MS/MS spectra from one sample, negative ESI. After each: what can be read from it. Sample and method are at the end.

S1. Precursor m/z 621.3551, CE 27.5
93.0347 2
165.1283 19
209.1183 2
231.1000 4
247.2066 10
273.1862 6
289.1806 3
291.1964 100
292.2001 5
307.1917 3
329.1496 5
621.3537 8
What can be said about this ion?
Unassigned.

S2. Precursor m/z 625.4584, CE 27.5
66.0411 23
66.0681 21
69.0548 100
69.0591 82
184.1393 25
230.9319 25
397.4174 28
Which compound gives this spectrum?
No annotation.

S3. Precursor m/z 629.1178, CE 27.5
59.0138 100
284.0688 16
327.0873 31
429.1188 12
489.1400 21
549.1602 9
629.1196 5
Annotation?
No annotation.

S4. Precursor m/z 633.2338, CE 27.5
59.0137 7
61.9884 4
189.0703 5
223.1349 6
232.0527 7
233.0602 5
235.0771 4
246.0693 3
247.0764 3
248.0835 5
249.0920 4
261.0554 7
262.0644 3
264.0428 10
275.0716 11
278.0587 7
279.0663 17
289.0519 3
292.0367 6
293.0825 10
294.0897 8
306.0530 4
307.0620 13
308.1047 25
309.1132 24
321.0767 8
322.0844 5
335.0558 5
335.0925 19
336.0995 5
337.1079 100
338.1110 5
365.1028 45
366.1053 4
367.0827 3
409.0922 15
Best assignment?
No confident match or formula.

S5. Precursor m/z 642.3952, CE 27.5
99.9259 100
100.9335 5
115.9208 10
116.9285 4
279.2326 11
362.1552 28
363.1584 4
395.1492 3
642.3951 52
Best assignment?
No annotation.

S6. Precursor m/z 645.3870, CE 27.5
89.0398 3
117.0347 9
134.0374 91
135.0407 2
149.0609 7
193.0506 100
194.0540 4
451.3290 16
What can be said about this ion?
Not annotated.

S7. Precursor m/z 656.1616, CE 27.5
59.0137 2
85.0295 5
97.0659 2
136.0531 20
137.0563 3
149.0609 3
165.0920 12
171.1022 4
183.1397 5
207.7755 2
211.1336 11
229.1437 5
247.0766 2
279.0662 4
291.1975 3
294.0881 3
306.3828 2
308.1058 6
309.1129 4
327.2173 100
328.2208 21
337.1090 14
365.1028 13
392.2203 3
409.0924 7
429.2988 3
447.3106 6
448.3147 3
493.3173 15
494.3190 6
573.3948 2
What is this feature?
Unknown.

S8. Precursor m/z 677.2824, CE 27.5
94.0298 37 C5H4NO-
107.0377 8
120.0819 29 C8H10N-
122.0612 38 C7H8NO-
134.0616 8 C8H8NO-
138.0561 13 C7H8NO2-
152.0717 81 C8H10NO2-
190.0515 5 C10H8NO3-
223.0880 5 C14H11N2O-
237.1035 9 C15H13N2O-
238.1104 5
239.1192 10 C15H15N2O-
251.1194 6 C16H15N2O-
264.0900 9
265.0977 6 C16H13N2O2-
277.0975 5
279.1137 28 C17H15N2O2-
291.1161 7 C6H19N4O9-
295.1082 5 C17H15N2O3-
323.1040 8 C18H15N2O4-
402.1829 7 C24H24N3O3-
444.1954 8
448.1869 5
488.1812 11 C24H28N2O9-•
489.1905 11 C27H27N3O6-•
520.2083 22 C28H30N3O7-
541.2463 9
583.2527 9
585.2344 21
601.2653 8
617.2606 30 C33H37N4O8- (C2H4O2 lost)
627.2447 22
645.2561 100 C34H37N4O9- (CH4O lost)
646.2588 15
659.2728 16 C35H39N4O9- (H2O lost)
677.2818 43 precursor
Best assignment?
Ion formula C35H41N4O10-; adduct and structure open.

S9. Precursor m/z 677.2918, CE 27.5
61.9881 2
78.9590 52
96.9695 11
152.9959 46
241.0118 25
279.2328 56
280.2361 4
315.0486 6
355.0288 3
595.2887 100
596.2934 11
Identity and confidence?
Unassigned.

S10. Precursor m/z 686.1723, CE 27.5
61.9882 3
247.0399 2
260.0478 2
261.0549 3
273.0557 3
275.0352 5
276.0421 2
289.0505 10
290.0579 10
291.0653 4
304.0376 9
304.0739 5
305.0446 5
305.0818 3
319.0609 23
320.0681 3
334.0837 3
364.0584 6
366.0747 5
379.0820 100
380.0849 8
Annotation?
Not annotated.

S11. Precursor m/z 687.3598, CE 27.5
57.0343 2
59.0139 4 C2H3O2-
71.0138 3 C3H3O2-
73.0294 1
83.0501 2
85.0294 2 C4H5O2-
89.0245 16 C3H5O3-
93.0347 1
96.9603 4
97.0657 4 C6H9O-
101.0247 1
109.0659 9 C7H9O-
111.0451 1
123.0817 9 C8H11O-
135.0816 9 C9H11O-
136.0530 14 C8H8O2-•
138.0690 5
141.0922 4 C8H13O2-
149.0607 2 C9H9O2-
150.0686 2
153.0921 20 C9H13O2-
164.0845 1
165.0919 13 C10H13O2-
187.0975 21 C9H15O4-
207.1029 1
217.1080 55 C10H17O5-
218.1109 2
307.1906 3
337.2024 8 C19H29O5-
417.2656 2 C25H37O5-
425.2699 1
507.2967 5 C28H43O8-
525.3044 2
641.3162 5
669.3475 5
687.3598 100 precursor
What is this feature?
Ion formula C34H55O14-; adduct and structure open.

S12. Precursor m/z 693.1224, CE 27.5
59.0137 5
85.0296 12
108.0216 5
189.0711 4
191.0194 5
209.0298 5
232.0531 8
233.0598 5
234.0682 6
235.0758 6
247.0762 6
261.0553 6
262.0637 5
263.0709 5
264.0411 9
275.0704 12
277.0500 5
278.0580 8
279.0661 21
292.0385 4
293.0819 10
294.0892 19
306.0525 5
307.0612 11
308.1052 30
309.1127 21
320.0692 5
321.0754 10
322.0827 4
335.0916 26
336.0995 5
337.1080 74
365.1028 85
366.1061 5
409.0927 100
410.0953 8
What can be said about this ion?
Unknown.

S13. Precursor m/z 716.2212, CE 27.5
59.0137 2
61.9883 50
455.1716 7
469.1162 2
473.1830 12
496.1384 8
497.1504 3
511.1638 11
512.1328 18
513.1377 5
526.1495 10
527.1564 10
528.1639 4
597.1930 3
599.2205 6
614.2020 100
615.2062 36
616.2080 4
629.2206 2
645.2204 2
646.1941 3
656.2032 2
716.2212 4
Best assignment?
Unassigned.

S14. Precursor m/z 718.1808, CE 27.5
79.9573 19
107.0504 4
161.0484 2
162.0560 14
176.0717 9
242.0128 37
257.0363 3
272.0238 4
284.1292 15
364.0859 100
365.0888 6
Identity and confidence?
No confident match or formula.

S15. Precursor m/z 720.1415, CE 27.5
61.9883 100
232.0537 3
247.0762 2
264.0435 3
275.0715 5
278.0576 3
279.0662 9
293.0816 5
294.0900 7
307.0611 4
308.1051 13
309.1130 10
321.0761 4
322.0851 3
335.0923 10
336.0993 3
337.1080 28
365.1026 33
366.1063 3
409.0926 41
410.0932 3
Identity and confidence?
No confident match or formula.

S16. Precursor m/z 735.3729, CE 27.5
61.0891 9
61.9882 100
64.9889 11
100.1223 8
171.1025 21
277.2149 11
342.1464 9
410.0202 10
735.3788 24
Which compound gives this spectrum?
Not annotated.

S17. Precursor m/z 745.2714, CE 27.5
59.0138 100 C2H3O2-
71.0138 53 C3H3O2-
85.0295 9 C4H5O2-
87.0089 2
89.0244 62 C3H5O3-
95.0141 3
101.0244 22 C4H5O3-
113.0245 19 C5H5O3-
116.9286 2
119.0350 25 C4H7O4-
131.0350 3
143.0351 5 C6H7O4-
149.0244 2
149.0450 2
150.0321 3
161.0453 5 C6H9O5-
162.0321 5
165.0558 4
177.0556 5 C10H9O3-
179.0561 18 C6H11O6-
195.0663 3
387.1444 3
535.1974 8 C30H31O9-
Annotation?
Ion C37H45O16-, likely [M-H]- of C37H46O16; structure open.

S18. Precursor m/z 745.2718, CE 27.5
59.0138 100 C2H3O2-
71.0138 54 C3H3O2-
85.0295 9 C4H5O2-
87.0088 3
89.0245 68 C3H5O3-
95.0140 3
96.9601 6
101.0245 29 C4H5O3-
113.0246 22 C5H5O3-
119.0351 33 C4H7O4-
121.0297 2
122.0376 5
131.0352 4 C5H7O4-
143.0351 6 C6H7O4-
149.0246 7 C8H5O3-
149.0446 3
150.0324 21 C8H6O3-•
161.0457 4 C6H9O5-
165.0558 19 C9H9O3-
179.0562 13 C6H11O6-
195.0663 14 C10H11O4-
289.1118 8
323.0923 2
339.0872 9 C19H15O6-
354.1104 3
369.1344 19 C21H21O6-
370.1386 2
517.1860 7 C30H29O8-
535.2018 3
Best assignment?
Ion C37H45O16-, likely [M-H]- of C37H46O16; structure open.

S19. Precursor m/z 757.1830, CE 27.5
57.0345 19 C3H5O-
59.0137 4 C2H3O2-
71.0138 7 C3H3O2-
75.0086 7 C2H3O3-
83.0139 4
85.0295 100 C4H5O2-
111.0090 8 C5H3O3-
121.0296 28 C7H5O2-
123.0088 4
129.0195 86 C5H5O4-
131.0460 4
138.0322 5
147.0300 19 C5H7O5-
149.0245 10 C8H5O3-
153.0558 16 C8H9O3-
164.0477 10 C9H8O3-•
173.0091 34 C6H5O6-
182.0219 4
190.0272 3
191.0193 11 C6H7O7-
191.0351 5 C10H7O4-
193.0140 4
197.0454 47 C9H9O5-
205.0505 4 C11H9O4-
208.0378 6
223.0609 19 C11H11O5-
265.0719 5 C13H13O6-
271.0251 11
299.0194 22
300.0258 5
327.0723 17 C14H15O9-
353.0868 3
371.0610 16
462.0794 4
515.1389 10
757.1838 13 precursor
What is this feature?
Ion C32H37O21-, likely [M-H]- of C32H38O21; structure open.

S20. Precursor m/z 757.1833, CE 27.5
57.0345 14 C3H5O-
59.0137 4 C2H3O2-
71.0138 6 C3H3O2-
72.9930 2
75.0087 5 C2H3O3-
83.0139 2
84.0217 2
85.0295 100 C4H5O2-
111.0087 6 C5H3O3-
121.0296 15 C7H5O2-
129.0194 65 C5H5O4-
131.0464 4
138.0321 3
147.0299 25 C5H7O5-
149.0242 7 C8H5O3-
153.0557 13 C8H9O3-
164.0480 9
173.0091 29 C6H5O6-
179.0710 3
182.0215 3
190.0273 2
191.0196 9 C6H7O7-
191.0350 3
197.0455 25 C9H9O5-
205.0506 4 C11H9O4-
208.0376 6
223.0611 20 C11H11O5-
265.0725 7 C13H13O6-
327.0721 21 C14H15O9-
353.0870 3
371.0621 11 C15H15O11-
385.1130 2
515.1409 11 C22H27O14-
559.1295 2
577.1357 2
Annotation?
Ion C32H37O21-, likely [M-H]- of C32H38O21; structure open.

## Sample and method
Study organism: Rostellularia procumbens
Mass spectrometer: Q Exactive
Data set: Reference metabolome of Rostellularia procumbens, several tissues, redundant spectra removed
